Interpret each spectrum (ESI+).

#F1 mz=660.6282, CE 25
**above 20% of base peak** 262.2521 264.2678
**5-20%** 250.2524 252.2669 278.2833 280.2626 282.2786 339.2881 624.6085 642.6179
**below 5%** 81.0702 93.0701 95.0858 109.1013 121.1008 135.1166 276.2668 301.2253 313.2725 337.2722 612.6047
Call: ceramide; Cer 43:3;O2; C43H81NO3; [M+H]+. RT 12.9 min.
Peaks: 642.6179 = C43H80NO2+ loss of H2O; 624.6085 = C43H78NO+ loss of 2 H2O; 282.2786 = C18H36NO+; 280.2626 = C18H34NO+; 264.2678 = C18H34N+; 250.2524 = C17H32N+

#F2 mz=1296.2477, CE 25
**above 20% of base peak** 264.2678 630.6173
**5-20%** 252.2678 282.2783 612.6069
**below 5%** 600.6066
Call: Composition C84H163N2O6+; not identified further. Likely class: Sphingolipids. Confidence 0.93. RT 13.3 min.
Peaks: 282.2783 = C18H36NO+; 264.2678 = C18H34N+; 252.2678 = C17H34N+

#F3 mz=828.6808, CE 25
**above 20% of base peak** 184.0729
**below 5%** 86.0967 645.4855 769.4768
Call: [M+H]+ of PC O-40:2, C48H94NO7P (rule-based lipid annotation). Sum composition; the individual chains are not resolved. RT 12.9 min.
Peaks: 645.4855 = C36H70O7P+ loss of C12H25N; 184.0729 = C5H15NO4P+; 86.0967 = C5H12N+

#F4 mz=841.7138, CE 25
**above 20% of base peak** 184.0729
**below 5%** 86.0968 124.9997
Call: [M+H]+ of SM 44:2;O2, C49H97N2O6P. Confidence 0.97. RT 12.9 min.
Peaks: 184.0729 = C5H15NO4P+; 86.0968 = C5H12N+

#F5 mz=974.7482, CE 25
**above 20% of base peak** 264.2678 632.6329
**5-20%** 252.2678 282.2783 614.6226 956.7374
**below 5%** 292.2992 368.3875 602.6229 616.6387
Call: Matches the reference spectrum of Hex2Cer 18:1;O2/24:0: C54H103NO13, ion [M+H]+. Class: dihexosylceramide. RT 12.9 min.
Peaks: 632.6329 = C42H82NO2+; 614.6226 = C42H80NO+; 602.6229 = C41H80NO+; 282.2783 = C18H36NO+; 264.2678 = C18H34N+

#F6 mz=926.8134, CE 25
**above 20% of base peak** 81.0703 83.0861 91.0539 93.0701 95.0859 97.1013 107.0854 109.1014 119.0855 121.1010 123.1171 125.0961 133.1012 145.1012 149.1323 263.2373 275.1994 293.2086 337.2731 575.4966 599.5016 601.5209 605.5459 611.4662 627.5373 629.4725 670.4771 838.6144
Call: Composition C59H108NO6+; not identified further. Likely class: Glycerolipids. Confidence 0.92. RT 12.8 min.
Peaks: 627.5373 = C41H71O4+; 601.5209 = C39H69O4+; 599.5016 = C39H67O4+; 337.2731 = C21H37O3+; 263.2373 = C18H31O+; 149.1323 = C11H17+; 145.1012 = C11H13+; 133.1012 = C10H13+; 125.0961 = C8H13O+; 123.1171 = C9H15+; 121.1010 = C9H13+; 119.0855 = C9H11+; 109.1014 = C8H13+; 107.0854 = C8H11+; 97.1013 = C7H13+; 95.0859 = C7H11+; 93.0701 = C7H9+; 91.0539 = C7H7+; 83.0861 = C6H11+; 81.0703 = C6H9+

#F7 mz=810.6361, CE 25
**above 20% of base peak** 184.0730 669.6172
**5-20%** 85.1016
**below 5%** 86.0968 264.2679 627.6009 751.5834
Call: Composition C47H89NO7P+; not identified further. Likely class: Glycerophospholipids. Confidence 0.98. RT 12.7 min.
Peaks: 669.6172 = C45H81O3+ loss of C2H8NO4P; 184.0730 = C5H15NO4P+; 86.0968 = C5H12N+; 85.1016 = C6H13+

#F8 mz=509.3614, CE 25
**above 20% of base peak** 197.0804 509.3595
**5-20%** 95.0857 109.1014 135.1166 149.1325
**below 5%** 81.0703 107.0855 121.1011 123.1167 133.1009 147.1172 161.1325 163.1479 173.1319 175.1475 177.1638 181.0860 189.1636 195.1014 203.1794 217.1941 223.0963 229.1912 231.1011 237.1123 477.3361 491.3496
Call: Ion formula probably C33H49O4+. Confidence 0.59. RT 13.0 min.
Peaks: 509.3595 = C33H49O4+ precursor; 197.0804 = C10H13O4+; 189.1636 = C14H21+; 181.0860 = C10H13O3+; 177.1638 = C13H21+; 149.1325 = C11H17+; 135.1166 = C10H15+; 121.1011 = C9H13+; 109.1014 = C8H13+; 95.0857 = C7H11+; 81.0703 = C6H9+

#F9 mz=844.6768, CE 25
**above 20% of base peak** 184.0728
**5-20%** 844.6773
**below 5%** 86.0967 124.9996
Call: C48H95NO8P+; most likely C48H94NO8P as [M+H]+. No structure assigned. Likely class: Glycerophospholipids. Confidence 1.00. RT 12.9 min.
Peaks: 844.6773 = C48H95NO8P+ precursor; 184.0728 = C5H15NO4P+

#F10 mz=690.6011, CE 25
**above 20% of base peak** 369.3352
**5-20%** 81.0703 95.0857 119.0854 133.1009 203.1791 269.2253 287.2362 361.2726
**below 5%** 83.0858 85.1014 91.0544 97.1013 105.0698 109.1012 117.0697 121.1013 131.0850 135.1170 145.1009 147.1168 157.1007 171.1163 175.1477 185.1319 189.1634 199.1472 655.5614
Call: C43H80NO5+; most likely C43H76O5 as [M+NH4]+. No structure assigned. Likely class: Glycerolipids. Confidence 1.00. RT 13.0 min.
Peaks: 369.3352 = C23H45O3+; 361.2726 = C23H37O3+; 287.2362 = C20H31O+; 203.1791 = C15H23+; 189.1634 = C14H21+; 185.1319 = C14H17+; 171.1163 = C13H15+; 133.1009 = C10H13+; 121.1013 = C9H13+; 119.0854 = C9H11+; 109.1012 = C8H13+; 95.0857 = C7H11+; 83.0858 = C6H11+; 81.0703 = C6H9+

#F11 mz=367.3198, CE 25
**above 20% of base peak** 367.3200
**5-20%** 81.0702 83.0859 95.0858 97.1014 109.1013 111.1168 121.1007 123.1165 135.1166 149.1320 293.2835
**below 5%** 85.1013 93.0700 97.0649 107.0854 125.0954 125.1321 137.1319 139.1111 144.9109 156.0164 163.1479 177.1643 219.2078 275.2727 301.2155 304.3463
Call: Composition C23H43O3+; not identified further. Likely class: Glycerolipids. Confidence 1.00. RT 13.1 min.
Peaks: 367.3200 = C23H43O3+ precursor; 293.2835 = C20H37O+ loss of C3H6O2; 275.2727 = C20H35+ loss of C3H8O3; 177.1643 = C13H21+ loss of C10H22O3; 163.1479 = C12H19+; 149.1320 = C11H17+; 139.1111 = C9H15O+; 137.1319 = C10H17+; 135.1166 = C10H15+; 125.1321 = C9H17+; 125.0954 = C8H13O+; 123.1165 = C9H15+; 121.1007 = C9H13+; 111.1168 = C8H15+; 109.1013 = C8H13+; 107.0854 = C8H11+; 97.1014 = C7H13+; 97.0649 = C6H9O+; 95.0858 = C7H11+; 93.0700 = C7H9+; 85.1013 = C6H13+; 83.0859 = C6H11+; 81.0702 = C6H9+

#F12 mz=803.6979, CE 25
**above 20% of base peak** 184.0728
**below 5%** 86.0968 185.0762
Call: C46H96N2O6P+; most likely C46H95N2O6P as [M+H]+. No structure assigned. Likely class: Sphingolipids. Confidence 0.98. RT 13.0 min.
Peaks: 184.0728 = C5H15NO4P+

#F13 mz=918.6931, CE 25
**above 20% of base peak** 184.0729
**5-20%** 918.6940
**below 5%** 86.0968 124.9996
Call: C54H97NO8P+; most likely C54H96NO8P as [M+H]+. No structure assigned. Likely class: Glycerophospholipids. Confidence 1.00. RT 12.8 min.
Peaks: 918.6940 = C54H97NO8P+ precursor; 184.0729 = C5H15NO4P+; 86.0968 = C5H12N+

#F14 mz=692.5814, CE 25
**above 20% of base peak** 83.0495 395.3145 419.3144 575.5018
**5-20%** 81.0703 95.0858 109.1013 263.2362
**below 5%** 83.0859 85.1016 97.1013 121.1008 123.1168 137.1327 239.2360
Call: Formula C42H74O6 ([M+NH4]+), rings plus double bonds: 6. No structure assigned. RT 12.8 min.
Peaks: 575.5018 = C37H67O4+ loss of C5H11NO2; 419.3144 = C26H43O4+; 395.3145 = C24H43O4+; 263.2362 = C18H31O+; 109.1013 = C8H13+; 95.0858 = C7H11+; 83.0859 = C6H11+; 83.0495 = C5H7O+; 81.0703 = C6H9+

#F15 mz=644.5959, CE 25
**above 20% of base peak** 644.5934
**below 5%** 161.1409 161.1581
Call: [M+Na]+ of Cer 40:1;O2, C40H79NO3. This ion alone may not settle the call. Confidence 0.91. RT 13.3 min.

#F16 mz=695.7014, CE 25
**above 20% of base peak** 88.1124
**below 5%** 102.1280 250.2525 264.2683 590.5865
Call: Formula C44H90N2O3 ([M+H]+), rings plus double bonds: 1. No structure assigned. RT 12.8 min.
Peaks: 250.2525 = C17H32N+; 88.1124 = C5H14N+

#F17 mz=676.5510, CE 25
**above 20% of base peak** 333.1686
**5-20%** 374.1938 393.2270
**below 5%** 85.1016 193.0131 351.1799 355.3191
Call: C41H74NO6+; most likely C41H70O6 as [M+NH4]+. No structure assigned. Likely class: Benzene and substituted derivatives. Confidence 0.92. RT 12.8 min.
Peaks: 393.2270 = C22H33O6+; 333.1686 = C19H25O5+; 193.0131 = C9H5O5+

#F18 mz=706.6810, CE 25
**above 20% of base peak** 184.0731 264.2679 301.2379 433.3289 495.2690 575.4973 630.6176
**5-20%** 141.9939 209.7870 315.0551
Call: Unknown. RT 13.2 min.

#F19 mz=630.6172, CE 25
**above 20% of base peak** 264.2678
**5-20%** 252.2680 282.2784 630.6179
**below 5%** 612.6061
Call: Composition C42H80NO2+; not identified further. Likely class: Sphingolipids. Confidence 1.00. RT 13.3 min.
Peaks: 630.6179 = C42H80NO2+ precursor; 282.2784 = C18H36NO+; 264.2678 = C18H34N+; 252.2680 = C17H34N+

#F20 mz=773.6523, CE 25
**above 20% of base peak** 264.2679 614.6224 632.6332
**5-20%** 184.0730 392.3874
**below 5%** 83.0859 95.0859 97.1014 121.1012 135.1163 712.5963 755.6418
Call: Composition C44H90N2O6P+; not identified further. Likely class: Organic phosphoric acids and derivatives. Confidence 1.00. RT 13.3 min.
Peaks: 632.6332 = C42H82NO2+ loss of C2H8NO4P; 614.6224 = C42H80NO+ loss of C2H10NO5P; 264.2679 = C18H34N+; 184.0730 = C5H15NO4P+

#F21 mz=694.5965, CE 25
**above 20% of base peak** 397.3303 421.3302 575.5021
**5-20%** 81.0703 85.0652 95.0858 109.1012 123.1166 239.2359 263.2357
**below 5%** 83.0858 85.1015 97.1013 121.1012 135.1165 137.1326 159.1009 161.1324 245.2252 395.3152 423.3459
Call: C42H80NO6+; most likely C42H76O6 as [M+NH4]+. No structure assigned. Likely class: Glycerolipids. Confidence 0.97. RT 13.1 min.
Peaks: 575.5021 = C37H67O4+ loss of C5H13NO2; 423.3459 = C26H47O4+; 421.3302 = C26H45O4+; 397.3303 = C24H45O4+; 123.1166 = C9H15+; 109.1012 = C8H13+; 95.0858 = C7H11+; 85.0652 = C5H9O+; 83.0858 = C6H11+; 81.0703 = C6H9+

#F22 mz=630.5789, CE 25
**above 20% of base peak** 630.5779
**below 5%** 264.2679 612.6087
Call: [M+Na]+ of Cer 39:1;O2, C39H77NO3. This ion alone may not settle the call. Confidence 0.92. RT 12.8 min.
Peaks: 630.5779 = C39H77NNaO3+ precursor; 264.2679 = C18H34N+

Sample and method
Species: Mus musculus
Acquired on: Thermo Q Exactive Plus Orbitrap
Study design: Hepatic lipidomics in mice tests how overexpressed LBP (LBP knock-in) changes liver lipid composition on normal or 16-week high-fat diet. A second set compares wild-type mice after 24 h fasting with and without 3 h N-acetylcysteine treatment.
Treatment: 24 h fasting, no NAC
Genotype: wild type
Method: positive mode, reversed phase C18
Material: liver
Project: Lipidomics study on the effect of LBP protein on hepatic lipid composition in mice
